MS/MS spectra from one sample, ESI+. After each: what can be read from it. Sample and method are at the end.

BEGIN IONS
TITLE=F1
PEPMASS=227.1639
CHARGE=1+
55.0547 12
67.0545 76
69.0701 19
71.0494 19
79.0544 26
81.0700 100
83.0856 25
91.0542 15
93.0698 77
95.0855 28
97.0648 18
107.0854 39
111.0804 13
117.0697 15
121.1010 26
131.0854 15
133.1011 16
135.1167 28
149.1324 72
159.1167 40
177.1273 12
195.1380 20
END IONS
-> Ion C13H23O3+, likely [M+H]+ of C13H22O3; structure open. Confidence 0.78. Eluted at 396 s.
Peak assignments: 195.1380 C12H19O2+; 177.1273 C12H17O+; 159.1167 C12H15+; 149.1324 C11H17+; 131.0854 C10H11+; 117.0697 C9H9+; 111.0804 C7H11O+; 107.0854 C8H11+; 97.0648 C6H9O+; 95.0855 C7H11+; 93.0698 C7H9+; 91.0542 C7H7+; 83.0856 C6H11+; 81.0700 C6H9+; 79.0544 C6H7+; 71.0494 C4H7O+; 69.0701 C5H9+; 67.0545 C5H7+; 55.0547 C4H7+

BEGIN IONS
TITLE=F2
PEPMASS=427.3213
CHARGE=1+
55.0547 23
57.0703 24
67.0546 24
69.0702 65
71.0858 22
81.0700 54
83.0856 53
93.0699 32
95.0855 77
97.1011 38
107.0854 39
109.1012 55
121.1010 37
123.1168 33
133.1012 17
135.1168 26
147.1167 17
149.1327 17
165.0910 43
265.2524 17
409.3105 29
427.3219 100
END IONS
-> Formula only (level 4): C28H42O3, [M+H]+. Eluted at 397 s.
Peak assignments: 427.3219 C28H43O3+ precursor; 409.3105 C28H41O2+; 265.2524 C18H33O+; 165.0910 C10H13O2+; 149.1327 C11H17+; 147.1167 C11H15+; 123.1168 C9H15+; 109.1012 C8H13+; 107.0854 C8H11+; 97.1011 C7H13+; 95.0855 C7H11+; 93.0699 C7H9+; 83.0856 C6H11+; 81.0700 C6H9+; 71.0858 C5H11+; 69.0702 C5H9+; 67.0546 C5H7+; 57.0703 C4H9+; 55.0547 C4H7+

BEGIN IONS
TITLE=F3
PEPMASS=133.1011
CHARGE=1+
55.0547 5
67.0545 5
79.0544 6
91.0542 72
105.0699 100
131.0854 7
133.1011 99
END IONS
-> Ion formula C10H13+; adduct and structure open. Confidence 1.00. Eluted at 397 s.
Peak assignments: 105.0699 C8H9+; 91.0542 C7H7+; 79.0544 C6H7+; 67.0545 C5H7+; 55.0547 C4H7+

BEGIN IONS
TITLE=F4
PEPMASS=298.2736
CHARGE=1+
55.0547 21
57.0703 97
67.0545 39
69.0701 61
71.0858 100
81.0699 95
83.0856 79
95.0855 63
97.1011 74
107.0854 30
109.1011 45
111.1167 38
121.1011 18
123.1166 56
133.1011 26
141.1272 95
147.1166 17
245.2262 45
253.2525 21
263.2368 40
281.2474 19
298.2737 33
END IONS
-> Ion formula C18H36NO2+; adduct and structure open. Confidence 1.00. Eluted at 398 s.
Peak assignments: 298.2737 C18H36NO2+ precursor; 281.2474 C18H33O2+; 263.2368 C18H31O+; 253.2525 C17H33O+; 245.2262 C18H29+; 147.1166 C11H15+; 141.1272 C9H17O+; 123.1166 C9H15+; 111.1167 C8H15+; 109.1011 C8H13+; 107.0854 C8H11+; 97.1011 C7H13+; 95.0855 C7H11+; 83.0856 C6H11+; 81.0699 C6H9+; 71.0858 C5H11+; 69.0701 C5H9+; 67.0545 C5H7+; 57.0703 C4H9+; 55.0547 C4H7+

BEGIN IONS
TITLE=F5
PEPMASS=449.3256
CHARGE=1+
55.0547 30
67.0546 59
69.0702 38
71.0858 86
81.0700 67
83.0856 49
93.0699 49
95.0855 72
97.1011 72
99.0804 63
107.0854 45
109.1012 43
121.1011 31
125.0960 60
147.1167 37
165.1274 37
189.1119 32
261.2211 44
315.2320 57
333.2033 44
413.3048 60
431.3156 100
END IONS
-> Ion formula C27H45O5+; adduct and structure open. Confidence 0.92. Eluted at 399 s.
Peak assignments: 431.3156 C27H43O4+; 413.3048 C27H41O3+; 315.2320 C21H31O2+; 261.2211 C18H29O+; 189.1119 C9H17O4+; 165.1274 C11H17O+; 147.1167 C11H15+; 125.0960 C8H13O+; 109.1012 C8H13+; 107.0854 C8H11+; 99.0804 C6H11O+; 97.1011 C7H13+; 95.0855 C7H11+; 93.0699 C7H9+; 83.0856 C6H11+; 81.0700 C6H9+; 71.0858 C5H11+; 69.0702 C5H9+; 67.0546 C5H7+; 55.0547 C4H7+

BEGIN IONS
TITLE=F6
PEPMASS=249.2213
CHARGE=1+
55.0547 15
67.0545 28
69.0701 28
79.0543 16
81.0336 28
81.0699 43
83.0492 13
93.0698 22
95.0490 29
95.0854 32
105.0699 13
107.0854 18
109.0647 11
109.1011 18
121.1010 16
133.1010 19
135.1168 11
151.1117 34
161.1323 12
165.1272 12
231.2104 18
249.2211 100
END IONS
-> Ion formula C17H29O+; adduct and structure open. Confidence 0.98. Eluted at 400 s.
Peak assignments: 249.2211 C17H29O+ precursor; 231.2104 C17H27+; 165.1272 C11H17O+; 161.1323 C12H17+; 151.1117 C10H15O+; 109.1011 C8H13+; 109.0647 C7H9O+; 107.0854 C8H11+; 105.0699 C8H9+; 95.0854 C7H11+; 95.0490 C6H7O+; 93.0698 C7H9+; 83.0492 C5H7O+; 81.0699 C6H9+; 81.0336 C5H5O+; 79.0543 C6H7+; 69.0701 C5H9+; 67.0545 C5H7+; 55.0547 C4H7+

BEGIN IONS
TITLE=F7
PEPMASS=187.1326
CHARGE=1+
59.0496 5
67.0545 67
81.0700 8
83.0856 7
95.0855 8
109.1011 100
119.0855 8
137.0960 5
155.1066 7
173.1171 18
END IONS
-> Ion C10H19O3+, likely [M+H]+ of C10H18O3; structure open. Confidence 0.99. Eluted at 401 s.
Peak assignments: 173.1171 C9H17O3+; 155.1066 C9H15O2+; 137.0960 C9H13O+; 119.0855 C9H11+; 109.1011 C8H13+; 95.0855 C7H11+; 83.0856 C6H11+; 81.0700 C6H9+; 67.0545 C5H7+; 59.0496 C3H7O+
Candidates for C10H18O3 [M+H]+, with the chance of each: 22% Methyl 9-oxononanoate, COC(=O)CCCCCCCC=O; 78% other

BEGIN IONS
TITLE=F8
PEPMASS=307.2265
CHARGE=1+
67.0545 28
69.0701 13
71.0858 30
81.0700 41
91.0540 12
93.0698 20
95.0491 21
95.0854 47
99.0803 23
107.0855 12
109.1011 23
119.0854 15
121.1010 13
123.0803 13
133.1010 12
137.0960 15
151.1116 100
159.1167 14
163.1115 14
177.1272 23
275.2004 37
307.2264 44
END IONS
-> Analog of FA 18:3;O; mass difference +12.0000, +C. So [M+H]+ of C19H30O3. The formula is firmer than the structure. Eluted at 401 s.
Peak assignments: 307.2264 C19H31O3+ precursor; 177.1272 C12H17O+; 163.1115 C11H15O+; 159.1167 C12H15+; 151.1116 C10H15O+; 137.0960 C9H13O+; 123.0803 C8H11O+; 119.0854 C9H11+; 109.1011 C8H13+; 107.0855 C8H11+; 99.0803 C6H11O+; 95.0854 C7H11+; 95.0491 C6H7O+; 93.0698 C7H9+; 91.0540 C7H7+; 81.0700 C6H9+; 71.0858 C5H11+; 69.0701 C5H9+; 67.0545 C5H7+

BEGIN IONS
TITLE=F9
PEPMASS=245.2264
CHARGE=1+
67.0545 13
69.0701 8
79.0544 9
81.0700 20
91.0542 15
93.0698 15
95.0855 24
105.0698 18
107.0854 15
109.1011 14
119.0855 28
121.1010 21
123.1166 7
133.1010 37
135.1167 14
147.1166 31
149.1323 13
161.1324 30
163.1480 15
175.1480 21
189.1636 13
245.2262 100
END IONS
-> Ion formula C18H29+; adduct and structure open. Confidence 1.00. Eluted at 402 s.
Peak assignments: 245.2262 C18H29+ precursor; 189.1636 C14H21+; 175.1480 C13H19+; 163.1480 C12H19+; 161.1324 C12H17+; 149.1323 C11H17+; 147.1166 C11H15+; 123.1166 C9H15+; 119.0855 C9H11+; 109.1011 C8H13+; 107.0854 C8H11+; 105.0698 C8H9+; 95.0855 C7H11+; 93.0698 C7H9+; 91.0542 C7H7+; 81.0700 C6H9+; 79.0544 C6H7+; 69.0701 C5H9+; 67.0545 C5H7+

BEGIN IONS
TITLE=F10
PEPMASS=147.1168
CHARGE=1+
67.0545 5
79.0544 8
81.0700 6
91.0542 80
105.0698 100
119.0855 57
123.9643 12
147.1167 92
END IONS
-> Ion formula C11H15+; adduct and structure open. Confidence 1.00. Eluted at 403 s.
Peak assignments: 147.1167 C11H15+ precursor; 119.0855 C9H11+; 105.0698 C8H9+; 91.0542 C7H7+; 81.0700 C6H9+; 79.0544 C6H7+; 67.0545 C5H7+

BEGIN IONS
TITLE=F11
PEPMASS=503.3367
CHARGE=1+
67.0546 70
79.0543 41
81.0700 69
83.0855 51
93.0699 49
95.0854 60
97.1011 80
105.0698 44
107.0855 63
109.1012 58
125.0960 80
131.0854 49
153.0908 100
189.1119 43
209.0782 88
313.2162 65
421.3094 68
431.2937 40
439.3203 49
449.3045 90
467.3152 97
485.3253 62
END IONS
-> Ion formula C30H47O6+; adduct and structure open. Confidence 0.92. Eluted at 405 s.
Peak assignments: 485.3253 C30H45O5+; 467.3152 C30H43O4+; 449.3045 C30H41O3+; 439.3203 C29H43O3+; 431.2937 C30H39O2+; 421.3094 C29H41O2+; 313.2162 C21H29O2+; 189.1119 C9H17O4+; 153.0908 C9H13O2+; 131.0854 C10H11+; 125.0960 C8H13O+; 109.1012 C8H13+; 107.0855 C8H11+; 105.0698 C8H9+; 97.1011 C7H13+; 95.0854 C7H11+; 93.0699 C7H9+; 83.0855 C6H11+; 81.0700 C6H9+; 79.0543 C6H7+; 67.0546 C5H7+

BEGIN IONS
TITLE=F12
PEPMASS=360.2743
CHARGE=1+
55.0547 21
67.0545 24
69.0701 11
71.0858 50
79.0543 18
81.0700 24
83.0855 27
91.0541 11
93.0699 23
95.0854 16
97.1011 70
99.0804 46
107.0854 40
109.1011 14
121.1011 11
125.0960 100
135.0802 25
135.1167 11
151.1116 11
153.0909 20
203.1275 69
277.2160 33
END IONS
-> Tentative composition C19H38NO5+. Confidence 0.89. Eluted at 405 s.
Peak assignments: 277.2160 C18H29O2+; 203.1275 C10H19O4+; 153.0909 C9H13O2+; 151.1116 C10H15O+; 135.0802 C9H11O+; 125.0960 C8H13O+; 109.1011 C8H13+; 107.0854 C8H11+; 99.0804 C6H11O+; 97.1011 C7H13+; 95.0854 C7H11+; 93.0699 C7H9+; 91.0541 C7H7+; 83.0855 C6H11+; 81.0700 C6H9+; 79.0543 C6H7+; 71.0858 C5H11+; 69.0701 C5H9+; 67.0545 C5H7+; 55.0547 C4H7+

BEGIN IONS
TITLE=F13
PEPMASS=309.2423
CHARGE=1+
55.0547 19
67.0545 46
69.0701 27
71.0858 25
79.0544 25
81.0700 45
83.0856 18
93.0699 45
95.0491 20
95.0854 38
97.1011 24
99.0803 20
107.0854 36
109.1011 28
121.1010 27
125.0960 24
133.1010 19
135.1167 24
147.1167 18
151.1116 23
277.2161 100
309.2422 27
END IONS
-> Ion formula C19H33O3+; adduct and structure open. Confidence 1.00. Eluted at 406 s.
Peak assignments: 309.2422 C19H33O3+ precursor; 277.2161 C18H29O2+; 151.1116 C10H15O+; 147.1167 C11H15+; 125.0960 C8H13O+; 109.1011 C8H13+; 107.0854 C8H11+; 99.0803 C6H11O+; 97.1011 C7H13+; 95.0854 C7H11+; 95.0491 C6H7O+; 93.0699 C7H9+; 83.0856 C6H11+; 81.0700 C6H9+; 79.0544 C6H7+; 71.0858 C5H11+; 69.0701 C5H9+; 67.0545 C5H7+; 55.0547 C4H7+

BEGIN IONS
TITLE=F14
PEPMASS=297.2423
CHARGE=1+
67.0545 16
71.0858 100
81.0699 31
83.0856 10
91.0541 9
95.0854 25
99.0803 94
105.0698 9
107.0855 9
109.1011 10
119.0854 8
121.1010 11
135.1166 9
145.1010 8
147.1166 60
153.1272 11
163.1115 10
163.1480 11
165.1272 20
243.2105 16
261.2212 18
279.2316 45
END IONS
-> Ion formula C18H33O3+; adduct and structure open. Confidence 1.00. Eluted at 406 s.
Peak assignments: 279.2316 C18H31O2+; 261.2212 C18H29O+; 243.2105 C18H27+; 165.1272 C11H17O+; 163.1480 C12H19+; 163.1115 C11H15O+; 153.1272 C10H17O+; 147.1166 C11H15+; 145.1010 C11H13+; 119.0854 C9H11+; 109.1011 C8H13+; 107.0855 C8H11+; 105.0698 C8H9+; 99.0803 C6H11O+; 95.0854 C7H11+; 91.0541 C7H7+; 83.0856 C6H11+; 81.0699 C6H9+; 71.0858 C5H11+; 67.0545 C5H7+

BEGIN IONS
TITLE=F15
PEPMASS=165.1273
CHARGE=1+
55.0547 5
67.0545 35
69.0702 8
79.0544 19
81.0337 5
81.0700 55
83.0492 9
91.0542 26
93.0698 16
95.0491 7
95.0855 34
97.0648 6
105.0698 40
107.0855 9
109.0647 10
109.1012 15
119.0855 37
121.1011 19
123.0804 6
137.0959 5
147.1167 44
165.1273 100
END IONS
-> Ion formula C11H17O+; adduct and structure open. Confidence 1.00. Eluted at 407 s.
Peak assignments: 165.1273 C11H17O+ precursor; 147.1167 C11H15+; 137.0959 C9H13O+; 123.0804 C8H11O+; 119.0855 C9H11+; 109.1012 C8H13+; 109.0647 C7H9O+; 107.0855 C8H11+; 105.0698 C8H9+; 97.0648 C6H9O+; 95.0855 C7H11+; 95.0491 C6H7O+; 93.0698 C7H9+; 91.0542 C7H7+; 83.0492 C5H7O+; 81.0700 C6H9+; 81.0337 C5H5O+; 79.0544 C6H7+; 69.0702 C5H9+; 67.0545 C5H7+; 55.0547 C4H7+

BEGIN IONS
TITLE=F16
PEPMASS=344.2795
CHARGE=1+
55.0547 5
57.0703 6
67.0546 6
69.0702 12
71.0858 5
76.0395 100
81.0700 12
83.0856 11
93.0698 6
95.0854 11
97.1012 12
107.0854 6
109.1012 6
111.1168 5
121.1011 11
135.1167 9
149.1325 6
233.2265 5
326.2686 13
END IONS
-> Ion formula C19H38NO4+; adduct and structure open. Confidence 1.00. Eluted at 407 s.
Peak assignments: 326.2686 C19H36NO3+; 233.2265 C17H29+; 149.1325 C11H17+; 111.1168 C8H15+; 109.1012 C8H13+; 107.0854 C8H11+; 97.1012 C7H13+; 95.0854 C7H11+; 93.0698 C7H9+; 83.0856 C6H11+; 81.0700 C6H9+; 76.0395 C2H6NO2+; 71.0858 C5H11+; 69.0702 C5H9+; 67.0546 C5H7+; 57.0703 C4H9+; 55.0547 C4H7+

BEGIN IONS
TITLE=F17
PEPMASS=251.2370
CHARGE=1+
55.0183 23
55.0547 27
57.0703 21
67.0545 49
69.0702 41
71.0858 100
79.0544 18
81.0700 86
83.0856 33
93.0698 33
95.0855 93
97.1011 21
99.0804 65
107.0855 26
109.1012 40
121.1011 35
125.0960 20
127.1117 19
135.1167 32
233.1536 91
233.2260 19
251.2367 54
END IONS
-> Ion formula C17H31O+; adduct and structure open. Confidence 1.00. Eluted at 407 s.
Peak assignments: 251.2367 C17H31O+ precursor; 233.2260 C17H29+; 127.1117 C8H15O+; 125.0960 C8H13O+; 109.1012 C8H13+; 107.0855 C8H11+; 99.0804 C6H11O+; 97.1011 C7H13+; 95.0855 C7H11+; 93.0698 C7H9+; 83.0856 C6H11+; 81.0700 C6H9+; 79.0544 C6H7+; 71.0858 C5H11+; 69.0702 C5H9+; 67.0545 C5H7+; 57.0703 C4H9+; 55.0547 C4H7+; 55.0183 C3H3O+

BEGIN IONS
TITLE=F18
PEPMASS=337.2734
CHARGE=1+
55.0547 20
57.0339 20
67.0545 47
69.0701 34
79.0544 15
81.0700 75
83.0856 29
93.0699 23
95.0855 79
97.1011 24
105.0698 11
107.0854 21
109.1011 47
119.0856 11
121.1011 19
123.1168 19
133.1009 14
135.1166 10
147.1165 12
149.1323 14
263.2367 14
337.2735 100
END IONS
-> Ion formula C21H37O3+; adduct and structure open. Confidence 1.00. Eluted at 408 s.
Peak assignments: 337.2735 C21H37O3+ precursor; 263.2367 C18H31O+; 149.1323 C11H17+; 147.1165 C11H15+; 123.1168 C9H15+; 119.0856 C9H11+; 109.1011 C8H13+; 107.0854 C8H11+; 105.0698 C8H9+; 97.1011 C7H13+; 95.0855 C7H11+; 93.0699 C7H9+; 83.0856 C6H11+; 81.0700 C6H9+; 79.0544 C6H7+; 69.0701 C5H9+; 67.0545 C5H7+; 57.0339 C3H5O+; 55.0547 C4H7+

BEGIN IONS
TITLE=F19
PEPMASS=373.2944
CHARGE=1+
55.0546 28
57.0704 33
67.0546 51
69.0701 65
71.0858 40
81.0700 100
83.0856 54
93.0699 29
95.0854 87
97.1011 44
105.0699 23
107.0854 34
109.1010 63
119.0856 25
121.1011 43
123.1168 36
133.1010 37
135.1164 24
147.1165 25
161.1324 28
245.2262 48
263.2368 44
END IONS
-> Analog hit: MG 16:1 | [M+H]+ | delta +44.0262 | +C2H4O. Likely C21H40O5, observed as [M+H]+. The scaffold is a hypothesis. Eluted at 408 s.
Peak assignments: 263.2368 C18H31O+; 161.1324 C12H17+; 147.1165 C11H15+; 123.1168 C9H15+; 119.0856 C9H11+; 109.1010 C8H13+; 107.0854 C8H11+; 105.0699 C8H9+; 97.1011 C7H13+; 95.0854 C7H11+; 93.0699 C7H9+; 83.0856 C6H11+; 81.0700 C6H9+; 71.0858 C5H11+; 69.0701 C5H9+; 67.0546 C5H7+; 57.0704 C4H9+; 55.0546 C4H7+

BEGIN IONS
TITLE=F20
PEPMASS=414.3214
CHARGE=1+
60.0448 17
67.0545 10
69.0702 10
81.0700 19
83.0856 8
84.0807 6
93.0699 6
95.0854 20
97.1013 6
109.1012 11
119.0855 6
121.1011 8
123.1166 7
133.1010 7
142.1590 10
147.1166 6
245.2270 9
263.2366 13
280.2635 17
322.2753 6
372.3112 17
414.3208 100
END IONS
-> Ion formula C23H44NO5+; adduct and structure open. Confidence 0.99. Eluted at 409 s.
Peak assignments: 414.3208 C23H44NO5+ precursor; 372.3112 C21H42NO4+; 280.2635 C18H34NO+; 263.2366 C18H31O+; 147.1166 C11H15+; 142.1590 C9H20N+; 123.1166 C9H15+; 119.0855 C9H11+; 109.1012 C8H13+; 97.1013 C7H13+; 95.0854 C7H11+; 93.0699 C7H9+; 84.0807 C5H10N+; 83.0856 C6H11+; 81.0700 C6H9+; 69.0702 C5H9+; 67.0545 C5H7+; 60.0448 C2H6NO+

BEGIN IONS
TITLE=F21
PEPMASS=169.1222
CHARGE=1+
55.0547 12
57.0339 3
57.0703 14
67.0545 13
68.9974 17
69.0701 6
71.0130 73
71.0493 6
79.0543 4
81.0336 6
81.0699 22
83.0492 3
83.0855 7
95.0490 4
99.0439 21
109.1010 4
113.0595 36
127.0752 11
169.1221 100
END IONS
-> Ion formula C10H17O2+; adduct and structure open. Confidence 1.00. Eluted at 410 s.
Peak assignments: 169.1221 C10H17O2+ precursor; 127.0752 C7H11O2+; 113.0595 C6H9O2+; 109.1010 C8H13+; 99.0439 C5H7O2+; 95.0490 C6H7O+; 83.0855 C6H11+; 83.0492 C5H7O+; 81.0699 C6H9+; 81.0336 C5H5O+; 79.0543 C6H7+; 71.0493 C4H7O+; 71.0130 C3H3O2+; 69.0701 C5H9+; 68.9974 C3HO2+; 67.0545 C5H7+; 57.0703 C4H9+; 57.0339 C3H5O+; 55.0547 C4H7+

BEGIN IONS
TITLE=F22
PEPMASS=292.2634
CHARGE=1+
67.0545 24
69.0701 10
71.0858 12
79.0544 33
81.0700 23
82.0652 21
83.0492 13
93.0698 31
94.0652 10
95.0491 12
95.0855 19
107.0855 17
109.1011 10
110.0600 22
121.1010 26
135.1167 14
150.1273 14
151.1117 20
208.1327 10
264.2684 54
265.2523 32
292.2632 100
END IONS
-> Tentative composition C19H34NO+. Confidence 0.81. Eluted at 410 s.
Peak assignments: 292.2632 C19H34NO+ precursor; 265.2523 C18H33O+; 264.2684 C18H34N+; 151.1117 C10H15O+; 150.1273 C10H16N+; 110.0600 C6H8NO+; 109.1011 C8H13+; 107.0855 C8H11+; 95.0855 C7H11+; 95.0491 C6H7O+; 94.0652 C6H8N+; 93.0698 C7H9+; 83.0492 C5H7O+; 82.0652 C5H8N+; 81.0700 C6H9+; 79.0544 C6H7+; 71.0858 C5H11+; 69.0701 C5H9+; 67.0545 C5H7+

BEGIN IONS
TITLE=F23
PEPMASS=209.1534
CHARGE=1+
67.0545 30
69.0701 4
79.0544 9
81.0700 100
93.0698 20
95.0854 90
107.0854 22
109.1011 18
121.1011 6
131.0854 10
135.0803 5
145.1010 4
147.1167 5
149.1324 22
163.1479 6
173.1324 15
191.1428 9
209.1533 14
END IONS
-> Ion formula C13H21O2+; adduct and structure open. Confidence 1.00. Eluted at 411 s.
Peak assignments: 209.1533 C13H21O2+ precursor; 191.1428 C13H19O+; 173.1324 C13H17+; 163.1479 C12H19+; 149.1324 C11H17+; 147.1167 C11H15+; 145.1010 C11H13+; 135.0803 C9H11O+; 131.0854 C10H11+; 109.1011 C8H13+; 107.0854 C8H11+; 95.0854 C7H11+; 93.0698 C7H9+; 81.0700 C6H9+; 79.0544 C6H7+; 69.0701 C5H9+; 67.0545 C5H7+

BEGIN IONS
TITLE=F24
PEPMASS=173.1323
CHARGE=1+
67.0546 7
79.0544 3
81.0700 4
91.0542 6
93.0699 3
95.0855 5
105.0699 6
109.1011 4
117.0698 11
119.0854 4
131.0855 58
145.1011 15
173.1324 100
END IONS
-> Ion formula C13H17+; adduct and structure open. Confidence 0.99. Eluted at 412 s.
Peak assignments: 173.1324 C13H17+ precursor; 145.1011 C11H13+; 131.0855 C10H11+; 119.0854 C9H11+; 117.0698 C9H9+; 109.1011 C8H13+; 105.0699 C8H9+; 95.0855 C7H11+; 93.0699 C7H9+; 91.0542 C7H7+; 81.0700 C6H9+; 79.0544 C6H7+; 67.0546 C5H7+

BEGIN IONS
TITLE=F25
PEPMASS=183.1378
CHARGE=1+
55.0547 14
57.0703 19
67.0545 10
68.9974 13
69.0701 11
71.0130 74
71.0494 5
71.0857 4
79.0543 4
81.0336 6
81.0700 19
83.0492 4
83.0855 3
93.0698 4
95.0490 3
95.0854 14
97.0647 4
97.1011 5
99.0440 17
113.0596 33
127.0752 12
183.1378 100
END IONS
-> Ion formula C11H19O2+; adduct and structure open. Confidence 1.00. Eluted at 412 s.
Peak assignments: 183.1378 C11H19O2+ precursor; 127.0752 C7H11O2+; 113.0596 C6H9O2+; 99.0440 C5H7O2+; 97.1011 C7H13+; 97.0647 C6H9O+; 95.0854 C7H11+; 95.0490 C6H7O+; 93.0698 C7H9+; 83.0855 C6H11+; 83.0492 C5H7O+; 81.0700 C6H9+; 81.0336 C5H5O+; 79.0543 C6H7+; 71.0857 C5H11+; 71.0494 C4H7O+; 71.0130 C3H3O2+; 69.0701 C5H9+; 68.9974 C3HO2+; 67.0545 C5H7+; 57.0703 C4H9+; 55.0547 C4H7+

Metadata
Source given for the study: environmental samples
MS platform: Q Exactive
Sample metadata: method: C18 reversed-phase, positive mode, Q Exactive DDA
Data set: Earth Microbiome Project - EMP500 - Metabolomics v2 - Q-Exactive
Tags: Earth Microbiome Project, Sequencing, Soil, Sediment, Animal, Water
